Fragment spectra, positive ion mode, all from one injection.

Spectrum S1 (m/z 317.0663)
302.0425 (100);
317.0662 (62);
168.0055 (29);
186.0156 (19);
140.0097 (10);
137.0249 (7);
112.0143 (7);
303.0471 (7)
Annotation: Composition C16H13O7+; not identified further. Elutes at 164 s.

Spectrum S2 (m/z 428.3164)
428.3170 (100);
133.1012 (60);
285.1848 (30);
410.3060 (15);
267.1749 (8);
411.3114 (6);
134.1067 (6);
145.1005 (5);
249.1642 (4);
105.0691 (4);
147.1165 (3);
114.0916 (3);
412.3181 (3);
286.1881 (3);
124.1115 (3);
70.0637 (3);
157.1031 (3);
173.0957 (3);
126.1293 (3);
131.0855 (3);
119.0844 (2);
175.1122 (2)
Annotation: Ion C27H42NO3+, likely [M+H]+ of C27H41NO3; structure open. Elutes at 166 s.
Ranked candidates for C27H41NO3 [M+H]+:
CC1CCC2(NC1)OC1CC3C4C(=O)C=C5CC(O)CCC5(C)C4CCC3(C)C1C2C (0.23)
CC1CCC2(NC1)OC1CC3C4CCC5=CC(=O)CCC5(C)C4CC(O)C3(C)C1C2C (0.05)
not listed (0.72)

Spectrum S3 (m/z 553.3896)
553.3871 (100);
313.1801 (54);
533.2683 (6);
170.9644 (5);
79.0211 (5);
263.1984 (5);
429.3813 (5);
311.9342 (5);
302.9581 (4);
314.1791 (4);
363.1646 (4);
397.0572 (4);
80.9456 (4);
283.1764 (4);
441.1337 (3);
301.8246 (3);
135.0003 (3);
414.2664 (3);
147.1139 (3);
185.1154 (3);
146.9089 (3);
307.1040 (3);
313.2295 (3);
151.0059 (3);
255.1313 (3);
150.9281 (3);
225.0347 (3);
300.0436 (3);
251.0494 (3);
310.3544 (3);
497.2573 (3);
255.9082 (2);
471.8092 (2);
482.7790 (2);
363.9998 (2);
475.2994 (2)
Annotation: Composition C30H58NaO5S+; not identified further. Another ion of the same compound would help confirm this. Elutes at 351 s.

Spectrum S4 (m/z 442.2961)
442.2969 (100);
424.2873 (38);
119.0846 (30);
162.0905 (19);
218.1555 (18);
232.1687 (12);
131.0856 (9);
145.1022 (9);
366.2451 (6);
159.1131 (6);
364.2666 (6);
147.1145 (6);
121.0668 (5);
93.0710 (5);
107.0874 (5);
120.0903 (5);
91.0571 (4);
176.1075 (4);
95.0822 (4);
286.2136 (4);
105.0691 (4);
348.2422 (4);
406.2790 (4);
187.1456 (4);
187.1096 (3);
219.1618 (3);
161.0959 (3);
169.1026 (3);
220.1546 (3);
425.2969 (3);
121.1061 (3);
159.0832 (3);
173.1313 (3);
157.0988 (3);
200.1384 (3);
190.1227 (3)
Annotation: Composition C27H40NO4+; not identified further. Elutes at 243 s.

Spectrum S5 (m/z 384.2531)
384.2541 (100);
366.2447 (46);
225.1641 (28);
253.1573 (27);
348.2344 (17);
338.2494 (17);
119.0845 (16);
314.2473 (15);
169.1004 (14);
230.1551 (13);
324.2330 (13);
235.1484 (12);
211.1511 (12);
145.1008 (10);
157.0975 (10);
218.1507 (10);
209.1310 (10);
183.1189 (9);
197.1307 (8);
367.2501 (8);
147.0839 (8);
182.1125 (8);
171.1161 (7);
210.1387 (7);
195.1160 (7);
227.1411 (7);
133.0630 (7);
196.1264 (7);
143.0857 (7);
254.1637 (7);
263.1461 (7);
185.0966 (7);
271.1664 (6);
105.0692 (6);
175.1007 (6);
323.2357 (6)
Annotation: Composition C24H34NO3+; not identified further. Elutes at 225 s.
Ranked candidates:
Aspochalasin D, CC1=CC2C=C(C)C(C)C3C(CC(C)C)N=C(O)C23C(=O)C=CC(O)C(O)CC1 as [M+H-H2O]+ (0.07)
Aspochalasin G, CC1=CC2C=C(C)C(C)C3C(CC(C)C)NC(=O)C23C(=O)C=CC2OC2CC1 as [M+H]+ (0.04)
not listed (0.89)

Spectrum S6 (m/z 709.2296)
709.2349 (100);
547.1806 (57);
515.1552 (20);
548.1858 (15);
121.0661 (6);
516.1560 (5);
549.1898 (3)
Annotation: Nuezhenide, CC=C1C(OC2OC(CO)C(O)C(O)C2O)OC=C(C(=O)OC)C1CC(=O)OCC1OC(OCCc2ccc(O)cc2)C(O)C(O)C1O or a close isomer (C31H42O17, [M+Na]+). Elutes at 140 s.

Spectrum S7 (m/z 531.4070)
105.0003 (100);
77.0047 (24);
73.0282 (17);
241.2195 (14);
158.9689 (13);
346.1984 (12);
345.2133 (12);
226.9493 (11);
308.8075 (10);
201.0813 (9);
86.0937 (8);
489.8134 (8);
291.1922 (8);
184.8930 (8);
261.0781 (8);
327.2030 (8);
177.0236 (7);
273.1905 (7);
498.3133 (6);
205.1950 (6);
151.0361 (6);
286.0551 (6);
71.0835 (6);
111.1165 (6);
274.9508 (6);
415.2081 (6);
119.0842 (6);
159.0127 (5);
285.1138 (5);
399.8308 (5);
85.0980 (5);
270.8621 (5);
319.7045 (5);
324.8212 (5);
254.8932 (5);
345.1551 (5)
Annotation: Composition C30H59O5S+; not identified further. Elutes at 350 s.
Ranked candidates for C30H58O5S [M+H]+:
Didodecyl 3,3'-sulphinylbispropionate, CCCCCCCCCCCCOC(=O)CC[S+]([O-])CCC(=O)OCCCCCCCCCCCC (0.30)
CCCCCCCCCCCCOC(=O)CCSCCC(=O)OCCCCCCC(O)CCCCC (0.04)
not listed (0.66)

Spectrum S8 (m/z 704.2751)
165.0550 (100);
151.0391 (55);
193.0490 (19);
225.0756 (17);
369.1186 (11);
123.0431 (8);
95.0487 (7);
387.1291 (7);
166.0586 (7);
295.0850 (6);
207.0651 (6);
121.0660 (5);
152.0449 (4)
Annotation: Nuezhenide, CC=C1C(OC2OC(CO)C(O)C(O)C2O)OC=C(C(=O)OC)C1CC(=O)OCC1OC(OCCc2ccc(O)cc2)C(O)C(O)C1O or a close isomer (C31H42O17, [M+NH4]+). Elutes at 140 s.
Ranked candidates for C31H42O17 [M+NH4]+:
Nuezhenide, CC=C1C(OC2OC(CO)C(O)C(O)C2O)OC=C(C(=O)OC)C1CC(=O)OCC1OC(OCCc2ccc(O)cc2)C(O)C(O)C1O (0.20)
Excelsioside O-glucopyranoside, CC=C1C(OC2OC(CO)C(O)C(O)C2O)OC=C(C(=O)OC)C1CC(=O)Oc1ccc(CCOC2OC(CO)C(O)C(O)C2O)cc1 (0.19)
C=CC1C(OC2OC(COC3OC(CO)C(O)C(O)C3O)C(O)C(O)C2O)OC=C(C(=O)OC)C1CC(=O)OCCc1ccc(O)cc1 (0.04)
not listed (0.57)

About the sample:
Instrument: Maxis II HD Bruker q-TOF
Study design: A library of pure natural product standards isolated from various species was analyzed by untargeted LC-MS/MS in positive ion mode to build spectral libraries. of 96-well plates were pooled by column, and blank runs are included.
Run type: standard
Dataset: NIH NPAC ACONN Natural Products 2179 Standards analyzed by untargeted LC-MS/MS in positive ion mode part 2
